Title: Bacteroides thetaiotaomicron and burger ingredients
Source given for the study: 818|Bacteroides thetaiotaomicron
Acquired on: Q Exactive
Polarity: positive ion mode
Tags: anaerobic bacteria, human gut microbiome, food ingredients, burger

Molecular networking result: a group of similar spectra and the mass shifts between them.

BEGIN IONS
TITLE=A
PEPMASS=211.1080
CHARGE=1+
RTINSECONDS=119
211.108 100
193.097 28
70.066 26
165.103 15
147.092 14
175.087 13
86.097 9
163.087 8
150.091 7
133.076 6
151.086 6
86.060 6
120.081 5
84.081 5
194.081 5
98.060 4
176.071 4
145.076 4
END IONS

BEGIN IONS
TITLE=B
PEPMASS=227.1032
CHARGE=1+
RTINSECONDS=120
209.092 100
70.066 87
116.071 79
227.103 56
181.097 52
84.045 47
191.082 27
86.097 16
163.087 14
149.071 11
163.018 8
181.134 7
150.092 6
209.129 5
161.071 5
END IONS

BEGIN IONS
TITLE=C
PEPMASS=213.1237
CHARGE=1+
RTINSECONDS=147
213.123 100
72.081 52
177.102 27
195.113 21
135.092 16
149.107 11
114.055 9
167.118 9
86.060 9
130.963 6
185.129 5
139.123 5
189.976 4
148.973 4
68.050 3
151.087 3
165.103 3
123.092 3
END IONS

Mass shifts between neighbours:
B vs A: delta m/z 15.995, +O
C vs A: delta m/z 2.016, +H2

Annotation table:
B: Level 3: C10H14N2O4 | [M+H]+ | PyroGlu-Pro or isomer | O=C1CCC(C(=O)N2CCCC2C(=O)O)N1
A: Ion C10H15N2O3+, likely [M+H]+ of C10H14N2O3; structure open.
C: Ion C10H17N2O3+, likely [M+H]+ of C10H16N2O3; structure open.
